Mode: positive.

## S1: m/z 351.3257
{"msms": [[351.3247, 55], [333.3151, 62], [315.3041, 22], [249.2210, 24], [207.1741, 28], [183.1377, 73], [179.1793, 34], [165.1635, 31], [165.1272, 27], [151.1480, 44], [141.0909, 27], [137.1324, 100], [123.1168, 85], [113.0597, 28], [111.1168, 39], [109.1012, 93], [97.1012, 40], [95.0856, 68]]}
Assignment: Composition C23H43O2+; not identified further. Estimated probability 0.98. Retention 35.5 min.

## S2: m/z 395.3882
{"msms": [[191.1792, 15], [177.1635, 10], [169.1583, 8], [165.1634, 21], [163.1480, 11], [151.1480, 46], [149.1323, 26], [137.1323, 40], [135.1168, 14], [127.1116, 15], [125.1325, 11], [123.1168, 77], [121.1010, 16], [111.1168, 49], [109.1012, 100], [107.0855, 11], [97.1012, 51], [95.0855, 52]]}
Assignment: Likely formula C26H50O2 ([M+H]+, ion C26H51O2+). Estimated probability 0.81. Retention 35.5 min.

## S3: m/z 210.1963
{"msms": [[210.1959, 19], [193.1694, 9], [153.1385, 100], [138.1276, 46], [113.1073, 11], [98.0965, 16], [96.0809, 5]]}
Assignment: Likely formula C12H23N3 ([M+H]+, ion C12H24N3+). Estimated probability 0.85. Retention 35.6 min.

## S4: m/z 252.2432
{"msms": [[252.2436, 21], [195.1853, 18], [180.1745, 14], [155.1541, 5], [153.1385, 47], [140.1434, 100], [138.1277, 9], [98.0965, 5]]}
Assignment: Likely formula C15H29N3 ([M+H]+, ion C15H30N3+). Estimated probability 0.98. Retention 35.6 min.

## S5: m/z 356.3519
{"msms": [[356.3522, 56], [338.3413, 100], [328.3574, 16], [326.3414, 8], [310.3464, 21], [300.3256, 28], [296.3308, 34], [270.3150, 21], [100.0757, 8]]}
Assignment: Fragments: 338.3413 C22H44NO+, 328.3574 C21H46NO+, 310.3464 C21H44N+, 300.3256 C19H42NO+, 296.3308 C20H42N+, 270.3150 C18H40N+. Likely formula C22H45NO2 ([M+H]+, ion C22H46NO2+). Estimated probability 0.97. Retention 35.6 min.

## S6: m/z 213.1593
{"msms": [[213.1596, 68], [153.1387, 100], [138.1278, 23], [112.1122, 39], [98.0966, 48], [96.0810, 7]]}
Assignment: Main product ions: 153.1387 C9H17N2+, 138.1278 C9H16N+, 112.1122 C7H14N+, 98.0966 C6H12N+. Composition C11H21N2O2+; not identified further. Estimated probability 0.99. Retention 36.1 min.

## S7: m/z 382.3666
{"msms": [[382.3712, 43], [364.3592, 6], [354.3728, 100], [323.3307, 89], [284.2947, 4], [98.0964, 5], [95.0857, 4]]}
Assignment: Likely formula C24H47NO2 ([M+H]+, ion C24H48NO2+). Estimated probability 0.76. Retention 36.3 min.

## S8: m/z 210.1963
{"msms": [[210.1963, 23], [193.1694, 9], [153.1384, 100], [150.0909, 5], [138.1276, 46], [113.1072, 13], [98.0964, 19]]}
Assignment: Likely formula C12H23N3 ([M+H]+, ion C12H24N3+). Estimated probability 0.85. Retention 36.6 min.

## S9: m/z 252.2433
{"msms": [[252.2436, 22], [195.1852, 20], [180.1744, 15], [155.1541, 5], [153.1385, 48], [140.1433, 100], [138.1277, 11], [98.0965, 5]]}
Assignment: Likely formula C15H29N3 ([M+H]+, ion C15H30N3+). Estimated probability 0.98. Retention 36.7 min.

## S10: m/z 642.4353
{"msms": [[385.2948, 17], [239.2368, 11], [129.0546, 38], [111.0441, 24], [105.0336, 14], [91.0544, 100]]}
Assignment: Likely formula C38H56O7 ([M+NH4]+, ion C38H60NO7+). Estimated probability 0.94. Retention 36.7 min.
Possible structures for C38H56O7 [M+NH4]+ (probability): CCCCCCCCCCCCCCCCCC(=O)OCC(O)C1OC(c2ccccc2)OC2COC(c3ccccc3)OC21 6% | CC(C)CCCCCCCCCCCCCCC(=O)OCC(O)C1OC(c2ccccc2)OC2COC(c3ccccc3)OC21 4% | none of these 90%

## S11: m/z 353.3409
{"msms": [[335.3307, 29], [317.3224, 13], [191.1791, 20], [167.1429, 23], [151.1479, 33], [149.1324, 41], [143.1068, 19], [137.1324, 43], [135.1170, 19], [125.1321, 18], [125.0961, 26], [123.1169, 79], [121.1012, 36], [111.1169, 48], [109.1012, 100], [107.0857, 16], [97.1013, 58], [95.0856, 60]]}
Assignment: Likely formula C23H44O2 ([M+H]+, ion C23H45O2+). Estimated probability 0.90. Retention 37.1 min.

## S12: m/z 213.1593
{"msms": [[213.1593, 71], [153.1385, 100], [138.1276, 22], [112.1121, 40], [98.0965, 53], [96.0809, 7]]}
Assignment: Assigned ions: 153.1385 C9H17N2+, 98.0965 C6H12N+. Composition C11H21N2O2+; not identified further. Estimated probability 0.99. Retention 37.2 min.

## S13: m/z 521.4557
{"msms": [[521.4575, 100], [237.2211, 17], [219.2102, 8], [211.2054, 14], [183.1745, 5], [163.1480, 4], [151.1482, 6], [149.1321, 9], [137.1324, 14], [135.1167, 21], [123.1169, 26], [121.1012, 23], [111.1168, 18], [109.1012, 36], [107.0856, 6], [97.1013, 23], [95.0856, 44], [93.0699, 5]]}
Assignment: Likely formula C33H62O5 ([M+H-H2O]+, ion C33H61O4+). Likely class: Glycerolipids. Estimated probability 0.95. Retention 37.3 min.

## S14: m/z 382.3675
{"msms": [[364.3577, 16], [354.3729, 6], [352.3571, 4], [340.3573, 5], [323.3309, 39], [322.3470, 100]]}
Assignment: Likely formula C24H47NO2 ([M+H]+, ion C24H48NO2+). Estimated probability 0.94. Retention 37.4 min.

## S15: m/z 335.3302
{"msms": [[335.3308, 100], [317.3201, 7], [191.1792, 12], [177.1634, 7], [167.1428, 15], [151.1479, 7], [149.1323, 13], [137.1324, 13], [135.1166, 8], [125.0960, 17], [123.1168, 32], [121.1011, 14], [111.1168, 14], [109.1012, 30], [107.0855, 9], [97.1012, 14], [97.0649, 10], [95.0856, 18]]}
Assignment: Composition C23H43O+; not identified further. Estimated probability 1.00. Retention 37.5 min.

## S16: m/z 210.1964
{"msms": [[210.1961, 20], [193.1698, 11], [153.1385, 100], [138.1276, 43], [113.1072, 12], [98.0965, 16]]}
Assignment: Likely formula C12H23N3 ([M+H]+, ion C12H24N3+). Estimated probability 0.85. Retention 37.8 min.

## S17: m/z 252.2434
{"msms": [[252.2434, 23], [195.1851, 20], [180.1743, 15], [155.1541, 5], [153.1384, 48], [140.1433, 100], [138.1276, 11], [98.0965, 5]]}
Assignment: Likely formula C15H29N3 ([M+H]+, ion C15H30N3+). Estimated probability 0.98. Retention 37.8 min.

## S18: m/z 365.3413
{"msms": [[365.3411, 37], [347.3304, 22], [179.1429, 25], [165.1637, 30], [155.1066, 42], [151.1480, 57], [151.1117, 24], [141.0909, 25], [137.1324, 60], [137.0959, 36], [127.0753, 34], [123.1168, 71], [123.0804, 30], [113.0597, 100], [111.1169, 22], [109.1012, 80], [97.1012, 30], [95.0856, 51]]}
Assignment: Composition C24H45O2+; not identified further. Estimated probability 0.96. Retention 38.1 min.

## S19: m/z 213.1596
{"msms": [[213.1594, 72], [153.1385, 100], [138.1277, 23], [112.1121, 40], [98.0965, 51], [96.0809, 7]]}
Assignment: Likely formula C11H20N2O2 ([M+H]+, ion C11H21N2O2+). Estimated probability 0.90. Retention 38.3 min.

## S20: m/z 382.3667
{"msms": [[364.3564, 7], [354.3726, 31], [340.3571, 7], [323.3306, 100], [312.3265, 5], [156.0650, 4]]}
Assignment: Likely formula C24H47NO2 ([M+H]+, ion C24H48NO2+). Estimated probability 0.94. Retention 38.5 min.

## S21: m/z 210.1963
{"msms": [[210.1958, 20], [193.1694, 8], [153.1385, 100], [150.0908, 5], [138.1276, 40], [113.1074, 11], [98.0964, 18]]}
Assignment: Likely formula C12H23N3 ([M+H]+, ion C12H24N3+). Estimated probability 0.85. Retention 38.8 min.

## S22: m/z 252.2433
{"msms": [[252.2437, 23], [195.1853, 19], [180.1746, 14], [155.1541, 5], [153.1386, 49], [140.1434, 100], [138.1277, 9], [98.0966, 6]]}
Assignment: Main product ions: 153.1386 C9H17N2+, 140.1434 C9H18N+. Likely formula C15H29N3 ([M+H]+, ion C15H30N3+). Estimated probability 0.98. Retention 38.9 min.

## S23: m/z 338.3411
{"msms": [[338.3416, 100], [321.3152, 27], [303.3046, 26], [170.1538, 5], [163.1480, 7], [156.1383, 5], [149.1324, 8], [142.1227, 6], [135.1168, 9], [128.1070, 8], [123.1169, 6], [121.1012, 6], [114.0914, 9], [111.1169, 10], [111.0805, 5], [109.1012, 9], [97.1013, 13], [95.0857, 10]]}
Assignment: Lipid FA 22:1 amide (C22H43NO, [M+H]+), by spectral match. The chain is known only by its carbons and double bonds. Retention 39.1 min.

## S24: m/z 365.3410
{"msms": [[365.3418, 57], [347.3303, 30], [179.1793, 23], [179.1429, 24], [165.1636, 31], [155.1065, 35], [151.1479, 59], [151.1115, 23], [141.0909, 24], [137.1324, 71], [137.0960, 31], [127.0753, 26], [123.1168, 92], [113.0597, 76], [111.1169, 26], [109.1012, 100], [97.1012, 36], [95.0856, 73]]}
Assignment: Composition C24H45O2+; not identified further. Estimated probability 0.96. Retention 39.3 min.

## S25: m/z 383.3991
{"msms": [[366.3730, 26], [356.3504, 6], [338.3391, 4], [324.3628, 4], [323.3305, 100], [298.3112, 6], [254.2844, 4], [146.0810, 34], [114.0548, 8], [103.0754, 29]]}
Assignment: Assigned ions: 366.3730 C24H48NO+, 324.3628 C22H46N+, 323.3305 C22H43O+, 298.3112 C19H40NO+, 254.2844 C17H36N+. Likely formula C24H50N2O ([M+H]+, ion C24H51N2O+). Estimated probability 0.92. Retention 39.4 min.

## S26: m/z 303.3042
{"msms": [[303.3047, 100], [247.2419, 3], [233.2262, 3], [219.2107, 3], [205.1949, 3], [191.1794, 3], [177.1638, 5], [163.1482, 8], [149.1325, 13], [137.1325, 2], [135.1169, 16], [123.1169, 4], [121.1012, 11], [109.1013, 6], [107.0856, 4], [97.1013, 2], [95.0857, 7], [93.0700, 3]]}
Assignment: Composition C22H39+; not identified further. Estimated probability 1.00. Retention 39.4 min.
Possible structures for C22H38 [M+H]+ (probability): CCC=CCC=CCC=CCC=CCCCCCCCCC (in silico) 11% | none of these 89%

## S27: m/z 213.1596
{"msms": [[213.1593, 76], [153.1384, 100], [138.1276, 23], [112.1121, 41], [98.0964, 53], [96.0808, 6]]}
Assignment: Likely formula C11H20N2O2 ([M+H]+, ion C11H21N2O2+). Estimated probability 0.90. Retention 39.5 min.

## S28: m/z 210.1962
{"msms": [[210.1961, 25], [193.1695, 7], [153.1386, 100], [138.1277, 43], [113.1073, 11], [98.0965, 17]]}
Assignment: Assigned ions: 153.1386 C9H17N2+, 138.1277 C9H16N+, 98.0965 C6H12N+. Likely formula C12H23N3 ([M+H]+, ion C12H24N3+). Estimated probability 0.85. Retention 39.8 min.

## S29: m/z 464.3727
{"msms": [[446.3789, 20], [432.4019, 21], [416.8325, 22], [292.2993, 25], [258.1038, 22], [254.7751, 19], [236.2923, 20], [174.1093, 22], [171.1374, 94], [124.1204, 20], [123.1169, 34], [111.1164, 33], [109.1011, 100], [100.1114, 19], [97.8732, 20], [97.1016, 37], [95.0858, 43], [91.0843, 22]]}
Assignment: Composition C28H50NO4+; not identified further. Estimated probability 0.96. Retention 39.9 min.

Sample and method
Species: Homo sapiens
Acquired on: LTQ Orbitrap Velos
Time: 0 h
Method: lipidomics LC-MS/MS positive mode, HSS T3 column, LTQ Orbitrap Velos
Material: primary human airway epithelial cells
Treatment: icMERS-CoV infection
Project: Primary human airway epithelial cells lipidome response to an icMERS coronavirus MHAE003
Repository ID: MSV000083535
